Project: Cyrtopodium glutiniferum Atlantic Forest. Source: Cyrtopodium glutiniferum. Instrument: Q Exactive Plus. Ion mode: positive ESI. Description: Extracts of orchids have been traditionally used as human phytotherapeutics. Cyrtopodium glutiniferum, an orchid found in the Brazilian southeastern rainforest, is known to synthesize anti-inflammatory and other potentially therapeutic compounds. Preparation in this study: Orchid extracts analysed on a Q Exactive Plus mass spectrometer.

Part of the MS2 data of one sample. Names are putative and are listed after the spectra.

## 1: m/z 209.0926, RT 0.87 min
  69.0343   85 [C4H5O+]
  81.0342   103 [C5H5O+]
  85.0292   358 [C4H5O2+]
  86.0610   160 [C4H8NO+]
  87.0449   234 [C4H7O2+]
  94.0659   61 [C6H8N+]
  97.0293   88 [C5H5O2+]
  108.0450   83 [C6H6NO+]
  122.0609   169 [C7H8NO+ (loss of C3H5NO2)]
  124.0398   214 [C6H6NO2+ (loss of C4H7NO)]
  124.0764   157 [C7H10NO+ (loss of C3H3NO2)]
  126.0556   71 [C6H8NO2+ (loss of C4H5NO)]
  127.0397   86 [C6H7O3+ (loss of C4H6N2)]
  129.0189   80
  133.0765   69 [C8H9N2+ (loss of C2H4O3)]
  136.0761   66 [C8H10NO+ (loss of C2H3NO2)]
  138.0550   65 [C7H8NO2+ (loss of C3H5NO)]
  145.0496   75
  146.0603   102 [C9H8NO+ (loss of CH5NO2)]
  150.0555   967 [C8H8NO2+ (loss of C2H5NO)]
  151.0587   114
  152.0567   73
  163.0596   136
  163.0871   89 [C9H11N2O+ (loss of CH2O2)]
  164.0571   170
  164.0710   259 [C9H10NO2+ (loss of CH3NO)]
  166.0867   108 [C9H12NO2+ (loss of HNCO)]
  174.0922   107
  175.0754   93
  175.0878   83
  179.1196   58
  191.0821   91 [C10H11N2O2+ (loss of H2O)]
  191.1180   93
  192.0658   230 [C10H10NO3+ (loss of NH3)]
  192.1015   446
  209.0932   999 [C10H13N2O3+ precursor]
## 2: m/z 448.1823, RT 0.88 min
  70.0660   63 [C4H8N+]
  72.0817   52 [C4H10N+]
  84.0816   75 [C5H10N+]
  85.0293   38
  86.0973   82 [C5H12N+]
  96.0452   60 [C5H6NO+]
  97.0292   77 [C5H5O2+]
  107.0499   999 [C7H7O+]
  108.0533   77
  124.0763   43 [C7H10NO+]
  126.0554   40 [C6H8NO2+]
  127.0397   50 [C6H7O3+]
  129.1030   51
  137.0462   48
  138.0552   41 [C7H8NO2+]
  144.0659   97 [C6H10NO3+]
  145.0500   35
  154.0873   49 [C8H12NO2+]
  162.0766   190 [C6H12NO4+]
  163.0767   47 [C10H11O2+]
  180.1024   133 [C10H14NO2+]
  288.1087   31
  306.1191   36
  324.1299   132 [C12H22NO9+]
  430.1735   188 [C19H28NO10+ (loss of H2O)]
  431.1733   50
  448.1825   190 [C19H30NO11+ precursor]
## 3: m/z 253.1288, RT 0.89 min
  55.0186   21
  55.0552   39
  57.0344   23
  61.0294   93 [C2H5O2+]
  69.0344   128 [C4H5O+]
  73.0293   43 [C3H5O2+]
  73.0656   355 [C4H9O+]
  81.0343   46 [C5H5O+]
  84.0452   56
  85.0292   999 [C4H5O2+]
  86.0324   52
  87.0447   23
  91.0397   81 [C3H7O3+]
  97.0292   209 [C5H5O2+]
  99.0447   46 [C5H7O2+]
  107.0498   139 [C7H7O+]
  109.0292   55 [C6H5O2+]
  127.0395   217 [C6H7O3+]
  128.0427   25
  130.0505   118
  136.0622   163
  137.0665   132
  145.0500   237
  147.0770   113
  163.0607   55 [C6H11O5+ (loss of C4H10O2)]
  195.1135   33
## 4: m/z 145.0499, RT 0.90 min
  53.0396   39
  55.0188   59 [C3H3O+ (loss of C3H6O3)]
  57.0345   89 [C3H5O+ (loss of C3H4O3)]
  61.0294   200 [C2H5O2+ (loss of C4H4O2)]
  69.0344   366 [C4H5O+ (loss of C2H4O3)]
  70.0377   23
  71.0500   51 [C4H7O+ (loss of C2H2O3)]
  81.0343   152 [C5H5O+ (loss of CH2O2 + H2O)]
  82.0659   51
  83.0135   36
  83.0498   23
  85.0292   999 [C4H5O2+ (loss of C2H4O2)]
  86.0326   81
  86.0609   26
  87.0449   43 [C4H7O2+ (loss of C2H2O2)]
  97.0292   322 [C5H5O2+ (loss of CH4O2)]
  98.0325   30
  99.0448   84 [C5H7O2+ (loss of CH2O2)]
  100.0764   54
  109.0291   90 [C6H5O2+ (loss of 2 H2O)]
  127.0397   85 [C6H7O3+ (loss of H2O)]
  128.0712   57
  145.0504   42 [C6H9O4+ precursor]
## 5: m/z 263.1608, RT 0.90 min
  69.0343   164 [C4H5O+]
  84.0813   204 [C5H10N+]
  85.0290   278 [C4H5O2+]
  86.0610   505 [C4H8NO+]
  86.0974   385 [C5H12N+]
  87.0449   397 [C4H7O2+]
  90.0555   215 [C3H8NO2+]
  95.0612   160 [C5H7N2+]
  97.0293   393 [C5H5O2+]
  98.0607   584 [C5H8NO+]
  115.0872   999 [C5H11N2O+]
  121.0654   707 [C8H9O+]
  140.1071   252 [C8H14NO+]
  150.0779   847 [C5H12NO4+]
  154.0865   873 [C8H12NO2+]
  160.0403   100
  160.0756   101
  172.0977   791 [C8H14NO3+ (loss of C3H9NO2)]
  174.1030   267
  176.0704   167
  182.1185   460 [C10H16NO2+ (loss of CH7NO3)]
  186.1130   234 [C9H16NO3+ (loss of C2H7NO2)]
  200.1289   672 [C10H18NO3+ (loss of CH5NO2)]
  218.1395   100 [C10H20NO4+ (loss of CH3NO)]
  219.0770   108
  220.1194   455 [C9H18NO5+ (loss of C2H5N)]
  222.0759   96
  227.1394   205 [C11H19N2O3+ (loss of 2 H2O)]
  228.1237   461 [C11H18NO4+ (loss of H2O + NH3)]
  232.0789   96
  245.0912   160
  245.1506   103 [C11H21N2O4+ (loss of H2O)]
  246.0739   471
  246.1343   937 [C11H20NO5+ (loss of NH3)]
  247.1078   105
  263.1629   722 [C11H23N2O5+ precursor]
## 6: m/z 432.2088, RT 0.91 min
  57.0344   61 [C3H5O+]
  61.0293   88 [C2H5O2+]
  69.0343   149 [C4H5O+]
  70.0660   51
  72.0817   67
  73.0292   98 [C3H5O2+]
  73.0656   114 [C4H9O+]
  81.0343   67 [C5H5O+]
  84.0815   69
  85.0292   999 [C4H5O2+]
  86.0325   51
  86.0972   90
  87.0449   42 [C4H7O2+]
  91.0398   98 [C3H7O3+]
  97.0291   166 [C5H5O2+]
  99.0448   50 [C5H7O2+]
  107.0498   45 [C7H7O+]
  109.0291   94 [C6H5O2+]
  115.0393   50 [C5H7O3+]
  121.0653   55 [C8H9O+]
  127.0395   408 [C6H7O3+]
  129.1028   66
  133.0502   83 [C5H9O4+]
  139.0505   192
  140.0347   63
  145.0500   487 [C6H9O4+]
  153.1027   55
  154.0867   636 [C8H12NO2+]
  163.0606   843 [C6H11O5+]
  164.0638   73
  171.1133   324
  172.0973   211 [C8H14NO3+]
  253.1290   215 [C10H21O7+]
  262.1772   83
  263.1613   46
  325.1139   172
## 7: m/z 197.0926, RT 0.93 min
  70.0660   468 [C4H8N+]
  71.0500   97 [C4H7O+]
  80.0503   999 [C5H6N+]
  81.0538   91
  87.0448   287 [C4H7O2+]
  94.0659   115 [C6H8N+]
  97.0292   162 [C5H5O2+]
  108.0445   94 [C6H6NO+ (loss of C3H7NO2)]
  110.0609   91 [C6H8NO+ (loss of C3H5NO2)]
  110.0720   114
  111.0553   128 [C5H7N2O+ (loss of C4H6O2)]
  112.0399   143 [C5H6NO2+ (loss of C4H7NO)]
  112.0512   93
  112.0876   279
  121.0656   94 [C8H9O+ (loss of CH4N2O2)]
  122.0687   179
  123.0559   391 [C6H7N2O+ (loss of C3H6O2)]
  124.0399   126 [C6H6NO2+ (loss of C3H7NO)]
  124.0763   125 [C7H10NO+ (loss of C2H3NO2)]
  126.0558   153 [C6H8NO2+ (loss of C3H5NO)]
  134.0605   194 [C8H8NO+ (loss of CH5NO2)]
  136.0762   198 [C8H10NO+ (loss of CH3NO2)]
  137.0595   280 [C8H9O2+ (loss of CH4N2O)]
  152.0711   526 [C8H10NO2+ (loss of CH3NO)]
  152.1181   116
  154.0868   214 [C8H12NO2+ (loss of HNCO)]
  162.0554   180 [C9H8NO2+ (loss of H2O + NH3)]
  167.0706   182
  174.9921   160
  179.0820   167 [C9H11N2O2+ (loss of H2O)]
  179.1184   108
  180.0659   449 [C9H10NO3+ (loss of NH3)]
  180.1028   118
  180.1145   739
  193.0029   231
  197.0910   460 [C9H13N2O3+ precursor]
## 8: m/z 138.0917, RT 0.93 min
  91.0550   42 [C7H7+ (loss of CH5NO)]
  93.0708   84 [C7H9+ (loss of CH3NO)]
  94.0660   29
  96.0451   56 [C5H6NO+ (loss of C3H6)]
  97.0292   26
  103.0547   39
  110.0607   39
  121.0405   25
  121.0654   999 [C8H9O+ (loss of NH3)]
  122.0688   161
  138.0916   21 [C8H12NO+ precursor]
## 9: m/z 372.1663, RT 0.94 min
  69.0343   29
  70.0661   80 [C4H8N+]
  84.0815   26
  86.0609   113 [C4H8NO+]
  86.0974   44 [C5H12N+]
  87.0449   112 [C4H7O2+]
  97.0292   106 [C5H5O2+]
  98.0608   217 [C5H8NO+]
  104.0713   57 [C4H10NO2+]
  107.0499   999 [C7H7O+]
  108.0531   97
  116.0712   114 [C5H10NO2+]
  127.0394   29
  128.0713   64 [C6H10NO2+]
  147.1134   22
  164.0712   27
  182.0818   124 [C9H12NO3+]
  194.0820   39
  212.0932   39
  230.1032   205 [C10H16NO5+]
  231.1062   34
  248.1138   736 [C10H18NO6+]
  249.1174   122
  266.1243   294 [C10H20NO7+]
  267.1288   43
  354.1563   134 [C17H24NO7+ (loss of H2O)]
  355.1578   38
  372.1666   666 [C17H26NO8+ precursor]
## 10: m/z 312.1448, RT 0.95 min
  60.0454   68 [C2H6NO+]
  69.0344   71 [C4H5O+]
  70.0659   223 [C4H8N+]
  71.0500   126 [C4H7O+]
  72.0816   357 [C4H10N+]
  81.0342   90 [C5H5O+]
  84.0817   115 [C5H10N+]
  85.0291   141 [C4H5O2+]
  87.0449   92 [C4H7O2+]
  89.0605   999 [C4H9O2+]
  90.0637   63
  97.0291   67 [C5H5O2+]
  97.0767   96
  107.0498   568 [C7H7O+]
  121.0654   783 [C8H9O+]
  122.0687   86
  127.0395   116 [C6H7O3+]
  130.0509   71 [C5H8NO3+]
  133.0864   307 [C6H13O3+]
  137.0603   112 [C8H9O2+]
  147.0765   73
  151.1234   261
  167.0710   122 [C9H11O3+]
  188.0921   63 [C8H14NO4+]
  189.0874   74
  206.1030   250 [C8H16NO5+]
  207.0972   152
  223.1445   161
  224.0927   120 [C11H14NO4+ (loss of C4H8O2)]
  227.1026   64
  282.1339   132
  294.0997   80
  294.1345   176 [C15H20NO5+ (loss of H2O)]
  295.1325   124
  295.1665   111
  312.1465   758 [C15H22NO6+ precursor]
## 11: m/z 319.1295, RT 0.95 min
  69.0344   49 [C4H5O+]
  70.0660   127 [C4H8N+]
  72.0817   62 [C4H10N+]
  73.0850   23
  81.0342   41 [C5H5O+]
  84.0817   70 [C5H10N+]
  85.0291   81 [C4H5O2+]
  86.0972   108 [C5H12N+]
  87.1005   38
  97.0292   40
  98.0971   31
  107.0499   44 [C7H7O+]
  109.0291   85 [C6H5O2+]
  110.0720   62
  112.0763   100 [C6H10NO+]
  116.0713   28
  116.1076   238 [C6H14NO+]
  121.0655   216 [C8H9O+]
  122.0689   23
  123.0447   999 [C7H7O2+]
  127.0395   41 [C6H7O3+]
  130.0869   41 [C6H12NO2+]
  140.0711   65 [C7H10NO2+]
  140.1075   29
  141.0553   69 [C7H9O3+]
  144.1023   40 [C7H14NO2+]
  145.0500   24
  158.0816   47 [C7H12NO3+]
  199.1088   41 [C9H15N2O3+]
  214.1645   26
  242.1052   65
  284.1135   24
  301.1191   227 [C16H17N2O4+ (loss of H2O)]
  302.1250   187
  302.1598   29
  319.1317   281 [C16H19N2O5+ precursor]
## 12: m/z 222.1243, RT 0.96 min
  70.0660   184 [C4H8N+]
  80.0503   32
  107.0498   999 [C7H7O+]
  108.0450   204 [C6H6NO+]
  108.0531   92
  116.0712   703 [C5H10NO2+]
  117.0747   52
  178.0504   62
  206.0454   87
  206.1178   21
## 13: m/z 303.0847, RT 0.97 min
  107.0498   306 [C7H7O+]
  110.0718   187
  112.0764   10
  115.0938   10
  125.0468   12
  141.9778   14
  181.7819   12
  303.0847   999 [C11H20KO7+ precursor]
## 14: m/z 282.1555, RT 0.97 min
  58.0660   98
  61.0291   94 [C2H5O2+]
  69.0344   153 [C4H5O+]
  70.0660   510
  74.0608   158
  81.0341   83 [C5H5O+]
  84.0815   37
  85.0292   999 [C4H5O2+]
  85.0656   393 [C5H9O+]
  86.0326   40
  87.0446   75 [C4H7O2+]
  91.0396   82 [C3H7O3+]
  94.0656   46
  96.0815   132
  97.0292   210 [C5H5O2+]
  99.0447   38
  109.0289   93 [C6H5O2+]
  112.0877   134
  112.1125   43
  121.0654   348 [C8H9O+]
  127.0397   321 [C6H7O3+]
  134.0970   193
  136.0761   79
  137.0603   201 [C8H9O2+]
  145.0501   758 [C6H9O4+]
  148.1124   145
  154.0870   41 [C8H12NO2+]
  162.0915   97 [C10H12NO+]
  163.0610   201 [C6H11O5+]
  182.0821   80 [C9H12NO3+]
  206.0822   38
  221.1653   94
  229.1082   122 [C11H17O5+ (loss of 2 H2O + NH3)]
  248.1038   38
  265.1287   199 [C11H21O7+ (loss of NH3)]
  265.1559   206
## 15: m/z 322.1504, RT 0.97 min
  69.0342   40
  70.0659   151 [C4H8N+]
  72.0815   43 [C4H10N+]
  81.0342   39
  84.0453   86 [C4H6NO+]
  84.0813   45 [C5H10N+]
  85.0291   32
  96.0452   100 [C5H6NO+]
  97.0293   50 [C5H5O2+]
  98.0607   74 [C5H8NO+]
  107.0499   138 [C7H7O+]
  109.0290   47 [C6H5O2+]
  125.0479   79
  126.0557   213 [C6H8NO2+]
  127.0392   46 [C6H7O3+]
  137.0599   31
  138.0554   999 [C7H8NO2+]
  139.0592   83
  142.0653   37
  144.0661   244 [C6H10NO3+]
  160.0762   111 [C10H10NO+]
  168.0661   203 [C8H10NO3+]
  180.1028   83 [C10H14NO2+]
  186.0768   315 [C8H12NO4+]
  217.1190   97
  226.1079   33
  244.1093   26
  258.1351   68 [C12H20NO5+ (loss of CH2O2 + H2O)]
  262.1195   61
  276.1089   347 [C11H18NO7+ (loss of C2H6O)]
  277.1114   39
  286.1295   112 [C13H20NO6+ (loss of 2 H2O)]
  304.1399   222 [C13H22NO7+ (loss of H2O)]
  305.1425   34
## 16: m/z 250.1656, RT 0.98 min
  71.0500   24
  71.0864   38
  72.0816   21
  74.0610   25
  85.0292   33
  89.0605   71 [C4H9O2+]
  97.0290   28
  98.9849   38
  100.1128   135 [C6H14N+]
  127.0396   20
  130.1234   21
  136.0623   144
  214.1445   70 [C11H20NO3+ (loss of 2 H2O)]
  232.1550   999 [C11H22NO4+ (loss of H2O)]
  233.1584   158
  250.1662   151 [C11H24NO5+ precursor]
## 17: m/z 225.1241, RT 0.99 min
  70.0660   124 [C4H8N+]
  72.0816   51 [C4H10N+]
  84.0816   106 [C5H10N+]
  86.0608   54 [C4H8NO+]
  87.0448   130 [C4H7O2+]
  104.0714   63 [C4H10NO2+]
  107.0499   134 [C7H7O+]
  108.0446   84 [C6H6NO+]
  110.0607   62 [C6H8NO+]
  122.0608   51 [C7H8NO+]
  123.0447   120 [C7H7O2+]
  124.0762   71 [C7H10NO+]
  126.0555   101 [C6H8NO2+ (loss of C5H9NO)]
  127.0502   53 [C5H7N2O2+ (loss of C6H10O)]
  136.0762   93 [C8H10NO+ (loss of C3H7NO2)]
  137.0602   506 [C8H9O2+ (loss of C3H8N2O)]
  138.0555   76 [C7H8NO2+ (loss of C4H9NO)]
  138.0916   55 [C8H12NO+ (loss of C3H5NO2)]
  146.0969   181 [C10H12N+ (loss of CH5NO3)]
  152.0711   312 [C8H10NO2+ (loss of C3H7NO)]
  162.0918   65 [C10H12NO+ (loss of CH5NO2)]
  166.0866   104 [C9H12NO2+ (loss of C2H5NO)]
  167.0704   51 [C9H11O3+ (loss of C2H6N2)]
  178.0866   89 [C10H12NO2+ (loss of CH5NO)]
  179.1183   244 [C10H15N2O+ (loss of CH2O2)]
  180.0661   281 [C9H10NO3+ (loss of C2H7N)]
  180.1022   185 [C10H14NO2+ (loss of CH3NO)]
  189.1031   191 [C11H13N2O+ (loss of 2 H2O)]
  190.0869   199 [C11H12NO2+ (loss of H2O + NH3)]
  198.0768   209
  207.0783   76
  207.1136   264 [C11H15N2O2+ (loss of H2O)]
  208.0603   127
  208.0972   452 [C11H14NO3+ (loss of NH3)]
  208.1331   53
  225.1232   999 [C11H17N2O3+ precursor]
## 18: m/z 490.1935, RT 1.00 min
  69.0344   154 [C4H5O+]
  70.0658   56 [C4H8N+]
  72.0816   379 [C4H10N+]
  74.0609   97 [C3H8NO+]
  81.0342   58 [C5H5O+]
  84.0816   90 [C5H10N+]
  85.0292   287 [C4H5O2+]
  86.0971   95 [C5H12N+]
  91.0550   109 [C7H7+]
  97.0291   158 [C5H5O2+]
  107.0499   80 [C7H7O+]
  110.0717   83
  120.0813   448 [C8H10N+]
  127.0395   167 [C6H7O3+]
  129.1026   60
  130.0868   86 [C6H12NO2+]
  132.0813   398 [C9H10N+]
  143.0584   81
  166.0868   232 [C9H12NO2+]
  171.1499   124
  175.1082   57
  178.0869   141 [C10H12NO2+]
  198.0913   90
  199.1446   60
  203.1036   62
  244.0974   198 [C14H14NO3+]
  246.1127   96
  264.1237   313 [C14H18NO4+]
  292.1185   385
  292.1508   98
  293.1228   62
  300.1929   59
  310.1293   999 [C15H20NO6+]
  311.1325   171
  472.1831   835 [C21H30NO11+ (loss of H2O)]
  473.1859   270

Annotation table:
1 (209.0926): Ion formula C10H13N2O3+; adduct and structure open.
2 (448.1823): Ion formula C19H30NO11+; adduct and structure open.
3 (253.1288): Ion C10H21O7+, likely [M+H]+ of C10H20O7; structure open.
4 (145.0499): Ion formula C6H9O4+; adduct and structure open.
5 (263.1608): Ion formula C11H23N2O5+; adduct and structure open.
6 (432.2088): Ion formula C16H34NO12+; adduct and structure open.
7 (197.0926): Ion formula C9H13N2O3+; adduct and structure open.
8 (138.0917): Ion formula C8H12NO+; adduct and structure open. Class: Benzene and substituted derivatives.
9 (372.1663): Ion formula C17H26NO8+; adduct and structure open.
10 (312.1448): Ion formula C15H22NO6+; adduct and structure open.
11 (319.1295): Ion C16H19N2O5+, likely [M+H]+ of C16H18N2O5; structure open.
12 (222.1243): Tentative composition C11H16N3O2+.
13 (303.0847): Ion C11H20KO7+, likely [M+K]+ of C11H20O7; structure open. This ion alone may not settle the call.
14 (282.1555): Ion formula C11H24NO7+; adduct and structure open.
15 (322.1504): Ion C13H24NO8+, likely [M+H]+ of C13H23NO8; structure open.
16 (250.1656): Ion C11H24NO5+, likely [M+H]+ of C11H23NO5; structure open.
17 (225.1241): Ion C11H17N2O3+, likely [M+H]+ of C11H16N2O3; structure open.
18 (490.1935): Ion C21H32NO12+, likely [M+H]+ of C21H31NO12; structure open.
Chance of each structure for C21H31NO12 [M+H]+: 0.19 O=C(O)C(Cc1ccccc1)NCC1(O)OCC(O)C(OC2OC(CO)C(O)C(O)C2O)C1O; 0.05 O=C(O)C(Cc1ccccc1)NCC1(O)OC(CO)C(OC2OC(CO)C(O)C(O)C2O)C1O (in silico); 0.76 not listed
